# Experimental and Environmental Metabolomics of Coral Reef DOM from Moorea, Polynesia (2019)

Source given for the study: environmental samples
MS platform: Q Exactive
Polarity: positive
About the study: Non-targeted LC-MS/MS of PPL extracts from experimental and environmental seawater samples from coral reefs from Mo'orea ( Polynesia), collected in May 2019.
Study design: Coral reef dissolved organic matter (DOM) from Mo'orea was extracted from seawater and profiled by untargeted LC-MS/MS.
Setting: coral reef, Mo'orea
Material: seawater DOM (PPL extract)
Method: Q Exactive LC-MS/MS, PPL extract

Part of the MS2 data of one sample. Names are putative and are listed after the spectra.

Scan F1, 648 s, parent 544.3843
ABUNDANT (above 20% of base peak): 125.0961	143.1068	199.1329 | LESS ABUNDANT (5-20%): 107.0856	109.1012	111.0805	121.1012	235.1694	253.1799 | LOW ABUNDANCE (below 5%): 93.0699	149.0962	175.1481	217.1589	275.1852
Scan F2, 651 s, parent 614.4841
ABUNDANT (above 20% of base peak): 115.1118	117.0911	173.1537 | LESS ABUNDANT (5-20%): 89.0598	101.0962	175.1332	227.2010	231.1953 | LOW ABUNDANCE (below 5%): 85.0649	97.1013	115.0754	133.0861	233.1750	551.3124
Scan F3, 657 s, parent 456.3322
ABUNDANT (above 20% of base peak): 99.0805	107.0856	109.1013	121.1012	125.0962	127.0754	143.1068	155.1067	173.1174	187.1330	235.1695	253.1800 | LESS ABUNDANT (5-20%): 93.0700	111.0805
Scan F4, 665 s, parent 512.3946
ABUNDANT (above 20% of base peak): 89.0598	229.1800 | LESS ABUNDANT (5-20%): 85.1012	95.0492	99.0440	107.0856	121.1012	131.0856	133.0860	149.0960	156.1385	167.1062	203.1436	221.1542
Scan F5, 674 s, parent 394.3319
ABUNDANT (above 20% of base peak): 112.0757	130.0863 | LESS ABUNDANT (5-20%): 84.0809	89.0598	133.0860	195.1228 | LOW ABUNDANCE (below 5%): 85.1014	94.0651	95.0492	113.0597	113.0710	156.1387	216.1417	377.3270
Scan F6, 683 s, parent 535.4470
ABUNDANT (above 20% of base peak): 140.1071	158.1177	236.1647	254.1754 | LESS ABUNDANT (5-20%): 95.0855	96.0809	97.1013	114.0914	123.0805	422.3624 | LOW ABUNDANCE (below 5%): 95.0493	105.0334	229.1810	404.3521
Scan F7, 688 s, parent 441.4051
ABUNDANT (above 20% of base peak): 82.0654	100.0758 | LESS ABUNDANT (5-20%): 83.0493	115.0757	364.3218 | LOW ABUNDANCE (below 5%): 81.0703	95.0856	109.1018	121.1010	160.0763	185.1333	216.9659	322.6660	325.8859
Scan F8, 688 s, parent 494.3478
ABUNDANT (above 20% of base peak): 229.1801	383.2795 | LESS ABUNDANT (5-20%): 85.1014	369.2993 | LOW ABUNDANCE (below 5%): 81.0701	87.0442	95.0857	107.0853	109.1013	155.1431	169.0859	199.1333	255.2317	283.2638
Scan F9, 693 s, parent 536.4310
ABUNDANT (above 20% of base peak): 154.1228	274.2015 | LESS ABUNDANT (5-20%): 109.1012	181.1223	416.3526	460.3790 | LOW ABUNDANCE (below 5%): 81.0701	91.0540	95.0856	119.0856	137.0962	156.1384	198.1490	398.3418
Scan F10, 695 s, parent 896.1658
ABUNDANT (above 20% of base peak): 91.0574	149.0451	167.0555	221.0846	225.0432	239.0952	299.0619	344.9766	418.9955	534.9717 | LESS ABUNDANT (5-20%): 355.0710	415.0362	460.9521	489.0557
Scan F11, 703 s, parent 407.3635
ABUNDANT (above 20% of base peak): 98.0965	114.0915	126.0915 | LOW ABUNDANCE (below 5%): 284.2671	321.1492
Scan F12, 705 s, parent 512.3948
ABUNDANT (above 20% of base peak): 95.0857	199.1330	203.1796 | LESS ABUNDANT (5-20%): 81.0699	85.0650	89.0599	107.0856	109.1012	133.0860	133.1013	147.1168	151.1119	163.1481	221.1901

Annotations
F1 (544.3843): Likely formula C29H50O8 ([M+NH4]+, ion C29H54NO8+).
Fragment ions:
  275.1852 C14H27O5+
  253.1799 C15H25O3+
  235.1694 C15H23O2+
  217.1589 C15H21O+
  199.1329 C11H19O3+
  149.0962 C10H13O+
  143.1068 C8H15O2+
  125.0961 C8H13O+
  111.0805 C7H11O+
  109.1012 C8H13+
  107.0856 C8H11+
  93.0699 C7H9+
F2 (614.4841): Likely formula C31H64O10 ([M+NH4]+, ion C31H68NO10+). Likely class: Organooxygen compounds.
Fragment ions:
  231.1953 C13H27O3+
  227.2010 C14H27O2+
  175.1332 C9H19O3+
  173.1537 C10H21O2+
  133.0861 C6H13O3+
  117.0911 C6H13O2+
  115.1118 C7H15O+
  101.0962 C6H13O+
  97.1013 C7H13+
  89.0598 C4H9O2+
Possible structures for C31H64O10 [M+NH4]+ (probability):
  CCCCOCC(C)OCC(C)OCC(C)OCC(C)OCC(C)OCC(C)OCC(C)OCC(C)OCC(C)O 43%
  CCCCOC(C)COC(C)COC(C)COC(C)COC(C)COC(C)COC(C)COC(C)COC(C)CO 14%
  none of these 43%
F3 (456.3322): The ion is C25H46NO6+.
Fragment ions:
  253.1800 C15H25O3+
  235.1695 C15H23O2+
  187.1330 C10H19O3+
  173.1174 C9H17O3+
  155.1067 C9H15O2+
  143.1068 C8H15O2+
  127.0754 C7H11O2+
  125.0962 C8H13O+
  111.0805 C7H11O+
  109.1013 C8H13+
  107.0856 C8H11+
  99.0805 C6H11O+
  93.0700 C7H9+
F4 (512.3946): Tentative composition C29H54NO6+.
Fragment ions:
  229.1800 C13H25O3+
  221.1542 C14H21O2+
  203.1436 C14H19O+
  167.1062 C10H15O2+
  156.1385 C9H18NO+
  149.0960 C10H13O+
  131.0856 C10H11+
  107.0856 C8H11+
  99.0440 C5H7O2+
  95.0492 C6H7O+
  85.1012 C6H13+
F5 (394.3319): Likely formula C24H43NO3 ([M+H]+, ion C24H44NO3+).
Fragment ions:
  130.0863 C6H12NO2+
  112.0757 C6H10NO+
  84.0809 C5H10N+
F6 (535.4470): The ion is C32H59N2O4+.
Fragment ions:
  422.3624 C26H48NO3+
  404.3521 C26H46NO2+
  254.1754 C14H24NO3+
  236.1647 C14H22NO2+
  158.1177 C8H16NO2+
  140.1071 C8H14NO+
  123.0805 C8H11O+
  114.0914 C6H12NO+
  97.1013 C7H13+
  96.0809 C6H10N+
  95.0855 C7H11+
F7 (441.4051): Tentative composition C26H53N2O3+.
Fragment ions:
  364.3218 C23H42NO2+ loss of C3H11NO
  115.0757 C6H11O2+
  100.0758 C5H10NO+
  83.0493 C5H7O+
  82.0654 C5H8N+
F8 (494.3478): Formula only (level 4): ion C28H48NO6+; adduct uncertain.
Fragment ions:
  383.2795 C22H39O5+
  369.2993 C22H41O4+
  255.2317 C16H31O2+
  229.1801 C13H25O3+
  109.1013 C8H13+
  85.1014 C6H13+
F9 (536.4310): The ion is C32H58NO5+.
Fragment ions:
  460.3790 C29H50NO3+ loss of C3H8O2
  416.3526 C27H46NO2+
  274.2015 C14H28NO4+
  198.1490 C11H20NO2+
  181.1223 C11H17O2+
  154.1228 C9H16NO+
  137.0962 C9H13O+
  109.1012 C8H13+
F10 (896.1658): Unknown.
F11 (407.3635): The ion is C25H47N2O2+.
Fragment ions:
  126.0915 C7H12NO+
  114.0915 C6H12NO+
  98.0965 C6H12N+
F12 (512.3948): Likely formula C29H50O6 ([M+NH4]+, ion C29H54NO6+).
Fragment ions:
  221.1901 C15H25O+
  203.1796 C15H23+
  199.1330 C11H19O3+
  163.1481 C12H19+
  151.1119 C10H15O+
  147.1168 C11H15+
  133.1013 C10H13+
  109.1012 C8H13+
  107.0856 C8H11+
  95.0857 C7H11+
  85.0650 C5H9O+
  81.0699 C6H9+
